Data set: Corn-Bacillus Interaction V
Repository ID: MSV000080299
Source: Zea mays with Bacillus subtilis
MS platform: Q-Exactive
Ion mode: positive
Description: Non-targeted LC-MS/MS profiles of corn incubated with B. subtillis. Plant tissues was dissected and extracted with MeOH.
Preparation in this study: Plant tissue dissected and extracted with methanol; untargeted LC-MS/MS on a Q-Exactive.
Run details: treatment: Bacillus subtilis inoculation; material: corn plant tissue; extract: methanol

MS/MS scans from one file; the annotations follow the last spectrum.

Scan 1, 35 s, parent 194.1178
89.060; 3%
107.049; 4% = C7H7O+ (C4H9NO lost)
113.964; 5%
135.044; 59% = C8H7O2+ (C3H9N lost)
136.048; 6%
149.961; 3%
150.055; 8% = C8H8NO2+ (C3H8 lost)
170.973; 3%
172.953; 3%
172.977; 3%
178.050; 8%
194.118; 100% = precursor
Scan 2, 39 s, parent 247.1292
82.065; 6% = C5H8N+ (C5H11NO5 lost)
84.082; 6%
84.961; 5%
100.076; 100% = C5H10NO+ (C5H9NO4 lost)
101.080; 7%
124.087; 14%
128.071; 15% = C6H10NO2+ (C4H9NO3 lost)
142.086; 25% = C7H12NO2+ (C3H7NO3 lost)
145.097; 43% = C6H13N2O2+ (C4H6O3 lost)
159.115; 5%
163.108; 7% = C6H15N2O3+ (C4H4O2 lost)
187.108; 19% = C8H15N2O3+ (C2H4O2 lost)
192.914; 6%
205.118; 28% = C8H17N2O4+ (C2H2O lost)
229.119; 6% = C10H17N2O4+ (H2O lost)
247.129; 10% = precursor
Scan 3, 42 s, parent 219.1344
86.097; 80% = C5H12N+ (C4H7NO4 lost)
87.055; 8% = C3H7N2O+ (C6H12O3 lost)
87.100; 5%
90.977; 7%
128.107; 5%
132.102; 100% = C6H14NO2+ (C3H5NO2 lost)
133.106; 7%
173.129; 67% = C8H17N2O2+ (CH2O2 lost)
174.132; 8%
219.134; 16% = precursor
Scan 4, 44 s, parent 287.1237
84.045; 10% = C4H6NO+
86.097; 6% = C5H12N+
90.977; 30%
102.055; 14% = C4H8NO2+ (C8H11NO4 lost)
116.071; 100% = C5H10NO2+ (C7H9NO4 lost)
117.075; 7%
129.104; 7%
144.066; 14% = C6H10NO3+ (C6H9NO3 lost)
172.061; 8% = C7H10NO4+ (C5H9NO2 lost)
173.095; 5%
220.935; 9%
237.908; 12%
265.908; 6%
Scan 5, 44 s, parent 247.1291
82.065; 6% = C5H8N+ (C5H11NO5 lost)
84.081; 5% = C5H10N+ (C5H9NO5 lost)
100.076; 100% = C5H10NO+ (C5H9NO4 lost)
101.079; 6%
118.088; 4%
124.087; 10%
128.071; 15% = C6H10NO2+ (C4H9NO3 lost)
142.086; 26% = C7H12NO2+ (C3H7NO3 lost)
145.097; 42% = C6H13N2O2+ (C4H6O3 lost)
159.113; 5% = C7H15N2O2+ (C3H4O3 lost)
163.108; 5% = C6H15N2O3+ (C4H4O2 lost)
187.108; 19% = C8H15N2O3+ (C2H4O2 lost)
192.911; 4%
205.118; 25% = C8H17N2O4+ (C2H2O lost)
229.119; 5% = C10H17N2O4+ (H2O lost)
247.129; 9% = precursor
Scan 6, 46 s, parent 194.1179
107.049; 3% = C7H7O+ (C4H9NO lost)
113.964; 3%
135.044; 54% = C8H7O2+ (C3H9N lost)
136.047; 6%
150.055; 5% = C8H8NO2+ (C3H8 lost)
170.973; 2%
172.953; 3%
178.050; 8%
194.118; 100% = precursor
Scan 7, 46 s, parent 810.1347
136.062; 29% = C5H6N5+ protonated adenine
159.059; 25% = C6H11N2OS+
184.100; 8%
201.069; 16%
303.137; 100%
304.139; 16%
428.038; 14%
Scan 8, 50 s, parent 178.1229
91.054; 16% = C7H7+ (C4H9NO lost)
119.049; 50% = C8H7O+ (C3H9N lost)
120.053; 5%
122.060; 2% = C7H8NO+ (C4H8 lost)
131.974; 2%
150.055; 19%
151.059; 2%
155.975; 3%
178.123; 100% = precursor

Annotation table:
1 (194.1178): Ion formula C11H16NO2+; adduct and structure open.
2 (247.1292): Likely formula C10H18N2O5 ([M+H]+, ion C10H19N2O5+). Class: Carboxylic acids and derivatives.
Structure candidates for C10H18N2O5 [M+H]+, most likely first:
CC(=O)NC(CCCCN(O)C(C)=O)C(=O)O (in silico): 0.14
other: 0.86
3 (219.1344): [M+H]+ of C9H18N2O4. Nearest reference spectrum Serylleucine, CC(C)CC(NC(=O)C(N)CO)C(=O)O; the fit is partial, so an isomer is as likely. Compound class: Carboxylic acids and derivatives.
4 (287.1237): Likely formula C12H18N2O6 ([M+H]+, ion C12H19N2O6+). Class: Carboxylic acids and derivatives.
Structure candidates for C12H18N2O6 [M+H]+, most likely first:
CC(=O)NC(CCC(=O)O)C(=O)N1CCCC1C(=O)O (in silico): 0.15
other: 0.85
5 (247.1291): Likely formula C10H18N2O5 ([M+H]+, ion C10H19N2O5+). Class: Carboxylic acids and derivatives.
Structure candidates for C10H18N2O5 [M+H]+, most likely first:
CC(=O)NC(CCCCN(O)C(C)=O)C(=O)O (in silico): 0.14
other: 0.86
6 (194.1179): Ion formula C11H16NO2+; adduct and structure open.
7 (810.1347): Neutral formula C23H38N7O17P3S ([M+H]+); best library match Acetyl-CoA, SMILES P(=O)(O)(OCC1OC(n2cnc3c(N)ncnc32)C(O)C1OP(=O)(O)O)OP(=O)(O)OCC(C)(C)C(O)C(=O)NCCC(=O)NCCSC(C)=O. Belongs to Lipids and lipid-like molecules > Fatty Acyls.
8 (178.1229): Ion formula C11H16NO+; adduct and structure open.
